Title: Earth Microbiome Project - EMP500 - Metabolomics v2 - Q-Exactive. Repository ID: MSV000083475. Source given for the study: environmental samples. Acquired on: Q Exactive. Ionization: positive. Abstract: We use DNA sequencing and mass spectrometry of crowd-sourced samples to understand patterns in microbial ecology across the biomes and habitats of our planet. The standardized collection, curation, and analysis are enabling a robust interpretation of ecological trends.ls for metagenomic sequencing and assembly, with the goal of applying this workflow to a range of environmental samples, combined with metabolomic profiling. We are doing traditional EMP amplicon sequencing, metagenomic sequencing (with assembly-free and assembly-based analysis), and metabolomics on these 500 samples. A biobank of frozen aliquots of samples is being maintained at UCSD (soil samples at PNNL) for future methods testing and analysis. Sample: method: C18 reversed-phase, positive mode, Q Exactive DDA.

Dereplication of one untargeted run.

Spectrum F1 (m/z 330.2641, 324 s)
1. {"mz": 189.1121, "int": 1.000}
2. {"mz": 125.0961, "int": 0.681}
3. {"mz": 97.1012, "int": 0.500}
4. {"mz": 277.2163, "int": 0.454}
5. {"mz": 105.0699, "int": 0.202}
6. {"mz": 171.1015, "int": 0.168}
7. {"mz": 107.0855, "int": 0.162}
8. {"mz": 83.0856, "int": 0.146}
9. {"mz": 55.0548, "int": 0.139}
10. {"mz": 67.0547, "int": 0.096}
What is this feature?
C18H36NO4+; most likely C18H32O4 as [M+NH4]+. No structure assigned. Estimated probability 0.98.
Peak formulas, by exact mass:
  m/z 277.2163 C18H29O2+ (2 H2O + NH3 lost)
  m/z 189.1121 C9H17O4+
  m/z 171.1015 C9H15O3+
  m/z 125.0961 C8H13O+
  m/z 107.0855 C8H11+
  m/z 105.0699 C8H9+
  m/z 97.1012 C7H13+
  m/z 83.0856 C6H11+
  m/z 67.0547 C5H7+
  m/z 55.0548 C4H7+

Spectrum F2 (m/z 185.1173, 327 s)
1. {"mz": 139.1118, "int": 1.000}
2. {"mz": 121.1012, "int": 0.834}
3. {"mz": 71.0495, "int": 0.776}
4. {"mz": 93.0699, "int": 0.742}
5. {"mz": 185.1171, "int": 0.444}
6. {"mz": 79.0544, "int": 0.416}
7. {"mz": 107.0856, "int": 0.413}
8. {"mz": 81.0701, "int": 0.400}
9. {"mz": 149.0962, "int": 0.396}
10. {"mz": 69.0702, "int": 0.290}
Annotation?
Composition C10H17O3+; not identified further. Estimated probability 1.00.
Peak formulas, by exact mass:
  m/z 185.1171 C10H17O3+ (precursor)
  m/z 149.0962 C10H13O+ (2 H2O lost)
  m/z 139.1118 C9H15O+ (CH2O2 lost)
  m/z 107.0856 C8H11+ (C2H6O3 lost)
  m/z 93.0699 C7H9+ (C3H8O3 lost)
  m/z 81.0701 C6H9+
  m/z 79.0544 C6H7+
  m/z 71.0495 C4H7O+
  m/z 69.0702 C5H9+

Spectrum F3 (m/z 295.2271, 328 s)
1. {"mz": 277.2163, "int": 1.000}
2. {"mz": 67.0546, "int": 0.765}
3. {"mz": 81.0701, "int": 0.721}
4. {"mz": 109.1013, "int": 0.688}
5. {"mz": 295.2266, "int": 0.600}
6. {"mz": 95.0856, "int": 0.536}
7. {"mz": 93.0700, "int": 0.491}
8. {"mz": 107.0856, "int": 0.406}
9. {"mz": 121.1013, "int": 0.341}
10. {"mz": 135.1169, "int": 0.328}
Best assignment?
Composition C18H31O3+; not identified further. Estimated probability 1.00.
Peak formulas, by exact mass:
  m/z 295.2266 C18H31O3+ (precursor)
  m/z 277.2163 C18H29O2+ (H2O lost)
  m/z 135.1169 C10H15+
  m/z 109.1013 C8H13+
  m/z 107.0856 C8H11+
  m/z 95.0856 C7H11+
  m/z 93.0700 C7H9+
  m/z 81.0701 C6H9+
  m/z 67.0546 C5H7+

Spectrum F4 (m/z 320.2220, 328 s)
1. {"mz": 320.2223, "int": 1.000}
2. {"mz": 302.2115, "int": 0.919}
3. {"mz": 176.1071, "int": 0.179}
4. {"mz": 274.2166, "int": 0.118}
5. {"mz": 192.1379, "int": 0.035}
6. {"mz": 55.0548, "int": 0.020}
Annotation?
Composition C19H30NO3+; not identified further. Estimated probability 1.00.
Peak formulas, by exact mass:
  m/z 320.2223 C19H30NO3+ (precursor)
  m/z 302.2115 C19H28NO2+ (H2O lost)
  m/z 274.2166 C18H28NO+ (CH2O2 lost)
  m/z 176.1071 C11H14NO+

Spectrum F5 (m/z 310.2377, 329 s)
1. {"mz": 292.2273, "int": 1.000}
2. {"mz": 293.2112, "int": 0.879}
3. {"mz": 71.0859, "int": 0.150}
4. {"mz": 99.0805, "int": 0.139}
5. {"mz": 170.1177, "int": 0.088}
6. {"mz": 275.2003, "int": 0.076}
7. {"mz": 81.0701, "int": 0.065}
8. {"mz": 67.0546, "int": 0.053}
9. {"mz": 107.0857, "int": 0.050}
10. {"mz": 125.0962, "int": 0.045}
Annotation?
Composition C18H32NO3+; not identified further. Estimated probability 1.00.
Peak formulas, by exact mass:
  m/z 293.2112 C18H29O3+ (NH3 lost)
  m/z 292.2273 C18H30NO2+ (H2O lost)
  m/z 275.2003 C18H27O2+ (H2O + NH3 lost)
  m/z 170.1177 C9H16NO2+
  m/z 125.0962 C8H13O+
  m/z 107.0857 C8H11+
  m/z 99.0805 C6H11O+
  m/z 81.0701 C6H9+
  m/z 71.0859 C5H11+
  m/z 67.0546 C5H7+

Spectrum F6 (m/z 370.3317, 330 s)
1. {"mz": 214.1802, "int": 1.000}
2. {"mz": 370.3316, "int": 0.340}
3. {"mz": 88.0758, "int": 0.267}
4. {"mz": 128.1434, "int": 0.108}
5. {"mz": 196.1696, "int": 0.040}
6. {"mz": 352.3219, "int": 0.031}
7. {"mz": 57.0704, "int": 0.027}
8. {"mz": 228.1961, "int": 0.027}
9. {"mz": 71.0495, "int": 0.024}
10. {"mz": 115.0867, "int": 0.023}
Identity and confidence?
Composition C22H44NO3+; not identified further. Estimated probability 0.95.
Peak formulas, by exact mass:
  m/z 370.3316 C22H44NO3+ (precursor)
  m/z 214.1802 C12H24NO2+
  m/z 128.1434 C8H18N+
  m/z 88.0758 C4H10NO+

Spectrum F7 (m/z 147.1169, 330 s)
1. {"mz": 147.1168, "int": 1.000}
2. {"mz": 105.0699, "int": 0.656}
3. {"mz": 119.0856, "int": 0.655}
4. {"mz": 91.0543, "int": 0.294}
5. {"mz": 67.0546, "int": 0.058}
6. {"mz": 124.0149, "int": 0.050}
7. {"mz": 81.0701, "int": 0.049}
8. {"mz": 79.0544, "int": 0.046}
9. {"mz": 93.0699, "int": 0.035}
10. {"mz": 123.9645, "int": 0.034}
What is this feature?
Composition C11H15+; not identified further. Estimated probability 1.00.
Peak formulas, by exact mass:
  m/z 147.1168 C11H15+ (precursor)
  m/z 119.0856 C9H11+ (C2H4 lost)
  m/z 105.0699 C8H9+ (C3H6 lost)
  m/z 93.0699 C7H9+ (C4H6 lost)
  m/z 91.0543 C7H7+ (C4H8 lost)
  m/z 81.0701 C6H9+ (C5H6 lost)
  m/z 79.0544 C6H7+ (C5H8 lost)
  m/z 67.0546 C5H7+ (C6H8 lost)

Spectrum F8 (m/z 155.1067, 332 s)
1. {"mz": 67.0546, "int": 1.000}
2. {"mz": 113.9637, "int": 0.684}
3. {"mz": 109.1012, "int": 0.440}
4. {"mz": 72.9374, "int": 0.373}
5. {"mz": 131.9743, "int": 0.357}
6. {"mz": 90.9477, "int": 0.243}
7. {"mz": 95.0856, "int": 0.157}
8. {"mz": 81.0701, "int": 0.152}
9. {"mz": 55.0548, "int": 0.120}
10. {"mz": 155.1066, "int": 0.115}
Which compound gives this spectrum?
C9H15O2+; most likely C9H14O2 as [M+H]+. No structure assigned. Estimated probability 0.90.
Peak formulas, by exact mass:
  m/z 155.1066 C9H15O2+ (precursor)
  m/z 109.1012 C8H13+ (CH2O2 lost)
  m/z 95.0856 C7H11+ (C2H4O2 lost)
  m/z 81.0701 C6H9+ (C3H6O2 lost)
  m/z 67.0546 C5H7+ (C4H8O2 lost)
  m/z 55.0548 C4H7+

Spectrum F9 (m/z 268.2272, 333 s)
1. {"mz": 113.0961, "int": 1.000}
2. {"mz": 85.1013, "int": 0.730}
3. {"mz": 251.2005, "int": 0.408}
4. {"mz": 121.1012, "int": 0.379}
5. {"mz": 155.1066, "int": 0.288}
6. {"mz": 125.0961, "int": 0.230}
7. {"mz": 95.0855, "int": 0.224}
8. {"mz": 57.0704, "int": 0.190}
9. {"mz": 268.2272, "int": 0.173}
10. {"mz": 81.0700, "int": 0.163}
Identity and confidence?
Composition C16H30NO2+; not identified further. Estimated probability 0.98.
Peak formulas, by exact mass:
  m/z 268.2272 C16H30NO2+ (precursor)
  m/z 251.2005 C16H27O2+ (NH3 lost)
  m/z 155.1066 C9H15O2+
  m/z 125.0961 C8H13O+
  m/z 113.0961 C7H13O+
  m/z 95.0855 C7H11+
  m/z 85.1013 C6H13+
  m/z 81.0700 C6H9+
  m/z 57.0704 C4H9+

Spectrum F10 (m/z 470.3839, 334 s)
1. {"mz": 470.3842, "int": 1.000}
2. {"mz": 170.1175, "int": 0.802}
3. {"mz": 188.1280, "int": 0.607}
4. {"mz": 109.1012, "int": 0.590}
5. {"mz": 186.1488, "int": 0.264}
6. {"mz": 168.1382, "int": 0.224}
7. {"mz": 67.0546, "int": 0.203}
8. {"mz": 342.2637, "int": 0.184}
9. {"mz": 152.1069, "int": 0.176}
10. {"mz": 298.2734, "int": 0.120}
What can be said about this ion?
Best ion formula, uncertain: C27H52NO5+. Estimated probability 0.76.
Peak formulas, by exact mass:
  m/z 470.3842 C27H52NO5+ (precursor)
  m/z 342.2637 C19H36NO4+
  m/z 298.2734 C18H36NO2+
  m/z 188.1280 C9H18NO3+
  m/z 186.1488 C10H20NO2+
  m/z 170.1175 C9H16NO2+
  m/z 168.1382 C10H18NO+
  m/z 152.1069 C9H14NO+
  m/z 109.1012 C8H13+
  m/z 67.0546 C5H7+

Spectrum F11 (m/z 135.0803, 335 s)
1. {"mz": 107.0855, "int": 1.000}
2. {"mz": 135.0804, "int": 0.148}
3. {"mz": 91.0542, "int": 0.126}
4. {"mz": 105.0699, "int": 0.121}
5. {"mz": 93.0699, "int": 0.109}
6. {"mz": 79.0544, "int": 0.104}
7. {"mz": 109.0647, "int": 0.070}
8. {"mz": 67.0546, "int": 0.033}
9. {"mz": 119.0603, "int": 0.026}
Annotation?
Composition C9H11O+; not identified further. Estimated probability 1.00.
Peak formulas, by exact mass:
  m/z 135.0804 C9H11O+ (precursor)
  m/z 109.0647 C7H9O+ (C2H2 lost)
  m/z 107.0855 C8H11+ (CO lost)
  m/z 105.0699 C8H9+ (CH2O lost)
  m/z 93.0699 C7H9+ (C2H2O lost)
  m/z 91.0542 C7H7+ (C2H4O lost)
  m/z 79.0544 C6H7+ (C3H4O lost)

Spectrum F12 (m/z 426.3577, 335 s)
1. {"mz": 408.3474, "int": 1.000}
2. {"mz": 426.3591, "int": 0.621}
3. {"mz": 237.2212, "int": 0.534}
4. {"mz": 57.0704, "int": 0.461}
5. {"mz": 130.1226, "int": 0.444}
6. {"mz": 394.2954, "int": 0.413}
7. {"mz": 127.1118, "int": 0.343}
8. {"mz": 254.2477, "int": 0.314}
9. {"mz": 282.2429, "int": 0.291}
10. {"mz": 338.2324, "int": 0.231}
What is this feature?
Composition C25H48NO4+; not identified further. Estimated probability 0.93.
Peak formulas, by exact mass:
  m/z 426.3591 C25H48NO4+ (precursor)
  m/z 408.3474 C25H46NO3+ (H2O lost)
  m/z 282.2429 C17H32NO2+
  m/z 254.2477 C16H32NO+
  m/z 237.2212 C16H29O+
  m/z 130.1226 C7H16NO+
  m/z 127.1118 C8H15O+
  m/z 57.0704 C4H9+

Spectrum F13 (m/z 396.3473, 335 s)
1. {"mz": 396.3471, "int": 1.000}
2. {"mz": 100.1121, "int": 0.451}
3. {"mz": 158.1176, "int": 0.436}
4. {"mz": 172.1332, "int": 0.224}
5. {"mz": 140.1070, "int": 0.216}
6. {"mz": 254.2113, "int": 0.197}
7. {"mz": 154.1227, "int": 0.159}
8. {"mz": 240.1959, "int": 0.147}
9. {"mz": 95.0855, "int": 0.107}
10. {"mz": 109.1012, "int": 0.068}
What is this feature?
Composition C24H46NO3+; not identified further. Estimated probability 0.99.
Peak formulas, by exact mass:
  m/z 396.3471 C24H46NO3+ (precursor)
  m/z 254.2113 C15H28NO2+
  m/z 240.1959 C14H26NO2+
  m/z 172.1332 C9H18NO2+
  m/z 158.1176 C8H16NO2+
  m/z 154.1227 C9H16NO+
  m/z 140.1070 C8H14NO+
  m/z 109.1012 C8H13+
  m/z 100.1121 C6H14N+
  m/z 95.0855 C7H11+

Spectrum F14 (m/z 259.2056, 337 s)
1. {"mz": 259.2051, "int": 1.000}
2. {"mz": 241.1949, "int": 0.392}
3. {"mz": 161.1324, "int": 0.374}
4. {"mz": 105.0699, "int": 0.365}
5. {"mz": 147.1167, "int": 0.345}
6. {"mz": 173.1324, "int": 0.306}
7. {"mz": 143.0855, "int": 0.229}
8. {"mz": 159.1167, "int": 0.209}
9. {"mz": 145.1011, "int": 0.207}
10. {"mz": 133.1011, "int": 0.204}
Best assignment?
Composition C18H27O+; not identified further. Estimated probability 1.00.
Peak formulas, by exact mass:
  m/z 259.2051 C18H27O+ (precursor)
  m/z 241.1949 C18H25+ (H2O lost)
  m/z 173.1324 C13H17+ (C5H10O lost)
  m/z 161.1324 C12H17+ (C6H10O lost)
  m/z 159.1167 C12H15+
  m/z 147.1167 C11H15+
  m/z 145.1011 C11H13+
  m/z 143.0855 C11H11+
  m/z 133.1011 C10H13+
  m/z 105.0699 C8H9+

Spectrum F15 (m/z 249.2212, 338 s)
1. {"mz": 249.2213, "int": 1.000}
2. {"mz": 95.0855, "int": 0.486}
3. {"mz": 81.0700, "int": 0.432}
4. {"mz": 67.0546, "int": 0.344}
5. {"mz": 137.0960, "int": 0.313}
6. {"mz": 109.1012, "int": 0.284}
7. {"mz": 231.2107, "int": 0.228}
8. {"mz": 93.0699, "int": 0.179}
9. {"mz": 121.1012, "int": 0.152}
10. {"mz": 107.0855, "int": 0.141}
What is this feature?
Composition C17H29O+; not identified further. Estimated probability 1.00.
Peak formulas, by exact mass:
  m/z 249.2213 C17H29O+ (precursor)
  m/z 231.2107 C17H27+ (H2O lost)
  m/z 137.0960 C9H13O+
  m/z 109.1012 C8H13+
  m/z 107.0855 C8H11+
  m/z 95.0855 C7H11+
  m/z 93.0699 C7H9+
  m/z 81.0700 C6H9+
  m/z 67.0546 C5H7+

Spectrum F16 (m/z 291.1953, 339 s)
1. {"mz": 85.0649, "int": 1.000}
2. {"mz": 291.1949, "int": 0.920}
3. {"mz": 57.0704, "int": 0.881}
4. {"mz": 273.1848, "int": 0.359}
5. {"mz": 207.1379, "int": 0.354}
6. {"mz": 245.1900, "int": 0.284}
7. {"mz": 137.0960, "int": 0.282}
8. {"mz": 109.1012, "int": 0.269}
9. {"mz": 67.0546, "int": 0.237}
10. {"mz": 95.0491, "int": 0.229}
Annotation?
Composition C18H27O3+; not identified further. Estimated probability 0.99.
Peak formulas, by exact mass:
  m/z 291.1949 C18H27O3+ (precursor)
  m/z 273.1848 C18H25O2+ (H2O lost)
  m/z 245.1900 C17H25O+ (CH2O2 lost)
  m/z 207.1379 C13H19O2+ (C5H8O lost)
  m/z 137.0960 C9H13O+
  m/z 109.1012 C8H13+
  m/z 95.0491 C6H7O+
  m/z 85.0649 C5H9O+
  m/z 67.0546 C5H7+
  m/z 57.0704 C4H9+

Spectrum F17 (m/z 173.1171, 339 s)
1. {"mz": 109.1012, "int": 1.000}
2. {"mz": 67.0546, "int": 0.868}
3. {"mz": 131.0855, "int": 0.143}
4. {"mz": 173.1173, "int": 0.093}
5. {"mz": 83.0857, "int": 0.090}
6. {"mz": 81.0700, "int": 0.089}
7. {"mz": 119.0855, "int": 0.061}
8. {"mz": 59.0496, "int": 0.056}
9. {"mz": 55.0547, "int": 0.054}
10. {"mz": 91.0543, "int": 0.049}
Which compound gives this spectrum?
Composition C9H17O3+; not identified further. Estimated probability 1.00.
Peak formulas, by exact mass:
  m/z 173.1173 C9H17O3+ (precursor)
  m/z 119.0855 C9H11+ (3 H2O lost)
  m/z 109.1012 C8H13+ (CH2O2 + H2O lost)
  m/z 91.0543 C7H7+ (C2H10O3 lost)
  m/z 83.0857 C6H11+ (C3H6O3 lost)
  m/z 81.0700 C6H9+ (C3H8O3 lost)
  m/z 67.0546 C5H7+
  m/z 59.0496 C3H7O+
  m/z 55.0547 C4H7+

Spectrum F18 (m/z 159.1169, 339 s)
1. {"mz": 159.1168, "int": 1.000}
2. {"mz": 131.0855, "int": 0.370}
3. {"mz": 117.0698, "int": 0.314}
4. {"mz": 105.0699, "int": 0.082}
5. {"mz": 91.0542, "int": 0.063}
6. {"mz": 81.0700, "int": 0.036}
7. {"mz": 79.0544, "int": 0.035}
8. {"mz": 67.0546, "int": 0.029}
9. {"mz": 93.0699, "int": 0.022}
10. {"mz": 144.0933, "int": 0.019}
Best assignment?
Composition C12H15+; not identified further. Estimated probability 1.00.
Peak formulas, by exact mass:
  m/z 159.1168 C12H15+ (precursor)
  m/z 131.0855 C10H11+ (C2H4 lost)
  m/z 117.0698 C9H9+ (C3H6 lost)
  m/z 105.0699 C8H9+ (C4H6 lost)
  m/z 93.0699 C7H9+ (C5H6 lost)
  m/z 91.0542 C7H7+ (C5H8 lost)
  m/z 81.0700 C6H9+ (C6H6 lost)
  m/z 79.0544 C6H7+ (C6H8 lost)
  m/z 67.0546 C5H7+ (C7H8 lost)

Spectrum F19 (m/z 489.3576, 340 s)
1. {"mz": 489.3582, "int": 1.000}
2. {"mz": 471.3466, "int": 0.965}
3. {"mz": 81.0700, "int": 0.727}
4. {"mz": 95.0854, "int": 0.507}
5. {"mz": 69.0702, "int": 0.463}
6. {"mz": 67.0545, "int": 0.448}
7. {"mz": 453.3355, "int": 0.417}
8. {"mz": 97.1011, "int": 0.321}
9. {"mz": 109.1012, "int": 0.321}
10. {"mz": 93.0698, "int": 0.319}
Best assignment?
Composition C30H49O5+; not identified further. Estimated probability 0.99.
Peak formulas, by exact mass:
  m/z 489.3582 C30H49O5+ (precursor)
  m/z 471.3466 C30H47O4+ (H2O lost)
  m/z 453.3355 C30H45O3+ (2 H2O lost)
  m/z 109.1012 C8H13+
  m/z 97.1011 C7H13+
  m/z 95.0854 C7H11+
  m/z 93.0698 C7H9+
  m/z 81.0700 C6H9+
  m/z 69.0702 C5H9+
  m/z 67.0545 C5H7+

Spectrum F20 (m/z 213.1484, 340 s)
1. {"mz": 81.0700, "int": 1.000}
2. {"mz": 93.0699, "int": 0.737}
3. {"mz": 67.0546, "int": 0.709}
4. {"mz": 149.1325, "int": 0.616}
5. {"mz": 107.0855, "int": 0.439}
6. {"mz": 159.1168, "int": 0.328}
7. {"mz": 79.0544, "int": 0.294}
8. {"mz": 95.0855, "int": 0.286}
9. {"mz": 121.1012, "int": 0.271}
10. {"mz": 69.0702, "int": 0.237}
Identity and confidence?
Composition C12H21O3+; not identified further. Estimated probability 1.00.
Peak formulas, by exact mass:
  m/z 159.1168 C12H15+ (3 H2O lost)
  m/z 149.1325 C11H17+ (CH2O2 + H2O lost)
  m/z 107.0855 C8H11+
  m/z 95.0855 C7H11+
  m/z 93.0699 C7H9+
  m/z 81.0700 C6H9+
  m/z 79.0544 C6H7+
  m/z 69.0702 C5H9+
  m/z 67.0546 C5H7+
